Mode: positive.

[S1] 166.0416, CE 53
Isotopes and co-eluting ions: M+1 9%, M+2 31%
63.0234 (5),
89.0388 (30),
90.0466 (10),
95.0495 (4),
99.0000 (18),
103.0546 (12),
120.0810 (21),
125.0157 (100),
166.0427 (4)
The ion is C9H9ClN+. Likely class: Benzene and substituted derivatives. (p = 0.99). RT 6.4 min.

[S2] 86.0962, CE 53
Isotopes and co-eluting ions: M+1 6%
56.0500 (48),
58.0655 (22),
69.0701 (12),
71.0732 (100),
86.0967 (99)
The ion is C5H12N+. Likely class: Organonitrogen compounds. May be an in-source fragment. (p = 1.00). RT 6.4 min.

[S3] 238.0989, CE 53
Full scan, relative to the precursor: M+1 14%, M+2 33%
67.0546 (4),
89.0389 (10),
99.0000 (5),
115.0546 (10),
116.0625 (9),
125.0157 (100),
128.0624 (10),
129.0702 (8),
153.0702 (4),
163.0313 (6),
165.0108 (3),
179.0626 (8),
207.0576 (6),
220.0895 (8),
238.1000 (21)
[M+H]+ of Ketamine (C13H16ClNO); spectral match. CNC1(c2ccccc2Cl)CCCCC1=O. RT 6.5 min.

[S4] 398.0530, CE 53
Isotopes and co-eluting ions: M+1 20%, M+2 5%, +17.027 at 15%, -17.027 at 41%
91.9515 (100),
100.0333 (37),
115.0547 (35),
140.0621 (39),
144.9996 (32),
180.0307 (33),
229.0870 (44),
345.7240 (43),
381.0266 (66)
Unknown. RT 6.5 min.

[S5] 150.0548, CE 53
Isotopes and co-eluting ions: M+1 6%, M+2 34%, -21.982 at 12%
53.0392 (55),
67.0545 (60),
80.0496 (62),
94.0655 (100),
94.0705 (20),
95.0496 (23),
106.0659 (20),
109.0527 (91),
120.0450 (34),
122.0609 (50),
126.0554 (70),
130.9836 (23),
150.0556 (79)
The ion is C8H8NO2+. (p = 1.00). RT 6.4 min.

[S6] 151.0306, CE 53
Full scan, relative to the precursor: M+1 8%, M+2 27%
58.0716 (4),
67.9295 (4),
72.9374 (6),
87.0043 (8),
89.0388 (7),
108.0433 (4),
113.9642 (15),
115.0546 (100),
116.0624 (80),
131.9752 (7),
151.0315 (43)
The ion is C9H8Cl+. (p = 0.99). RT 6.6 min.

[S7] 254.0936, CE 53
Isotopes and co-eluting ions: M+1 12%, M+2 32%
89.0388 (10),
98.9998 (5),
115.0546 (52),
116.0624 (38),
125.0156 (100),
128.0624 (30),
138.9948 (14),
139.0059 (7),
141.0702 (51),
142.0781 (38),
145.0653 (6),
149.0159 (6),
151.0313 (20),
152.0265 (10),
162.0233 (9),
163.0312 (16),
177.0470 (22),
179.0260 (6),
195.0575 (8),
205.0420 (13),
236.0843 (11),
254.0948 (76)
Likely formula C13H16ClNO2 ([M+H]+, ion C13H17ClNO2+). (p = 0.95). RT 6.6 min.
Ranked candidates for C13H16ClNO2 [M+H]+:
- Cyclohexanone, 2-(2-chlorophenyl)-6-hydroxy-2-(methylamino), CNC1(c2ccccc2Cl)CCCC(O)C1=O 0.48
- CNC1(c2ccccc2Cl)CCC(O)CC1=O 0.06
- something else 0.46

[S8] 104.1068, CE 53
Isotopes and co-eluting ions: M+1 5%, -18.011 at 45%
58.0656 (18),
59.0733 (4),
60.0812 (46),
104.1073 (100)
The ion is C5H14NO+. Likely class: Organonitrogen compounds. May be an in-source fragment. (p = 1.00). RT 6.7 min.

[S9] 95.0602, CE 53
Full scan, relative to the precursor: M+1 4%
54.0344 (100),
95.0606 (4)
The ion is C5H7N2+. (p = 1.00). RT 6.5 min.

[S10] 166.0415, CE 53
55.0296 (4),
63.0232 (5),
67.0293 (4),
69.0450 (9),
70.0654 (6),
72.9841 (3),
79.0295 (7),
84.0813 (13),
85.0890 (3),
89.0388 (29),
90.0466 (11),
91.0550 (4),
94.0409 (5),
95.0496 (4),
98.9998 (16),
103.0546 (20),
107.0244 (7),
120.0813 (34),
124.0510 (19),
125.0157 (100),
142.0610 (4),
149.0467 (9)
The ion is C9H9ClN+. Another ion of the same compound would help confirm this. (p = 0.97). RT 6.7 min.

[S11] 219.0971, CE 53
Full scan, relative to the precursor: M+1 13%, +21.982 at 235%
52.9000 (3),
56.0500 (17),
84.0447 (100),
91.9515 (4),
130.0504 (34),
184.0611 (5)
Likely formula C8H14N2O5 ([M+H]+, ion C8H15N2O5+). (p = 0.99). RT 6.6 min.
Ranked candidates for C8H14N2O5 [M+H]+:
- Alanine glutamate, CC(N)C(=O)NC(CCC(=O)O)C(=O)O 0.30
- CC(NC(=O)CCC(N)C(=O)O)C(=O)O 0.13
- N-lactoylglutamine, CC(O)C(=O)NC(CCC(N)=O)C(=O)O 0.06
- something else 0.51

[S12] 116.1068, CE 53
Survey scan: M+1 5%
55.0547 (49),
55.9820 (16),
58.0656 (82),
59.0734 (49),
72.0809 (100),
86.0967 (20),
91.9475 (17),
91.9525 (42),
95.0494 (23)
The ion is C6H14NO+. (p = 1.00). RT 6.4 min.

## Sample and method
Species: Rattus norvegicus
Acquired on: Thermo Q Exactive Orbitrap
Run details: health: control (group housed); time: 3 weeks treatment; material: serum; treatment: fluoxetine; dose: 15 mg/kg/day; group: Control
Data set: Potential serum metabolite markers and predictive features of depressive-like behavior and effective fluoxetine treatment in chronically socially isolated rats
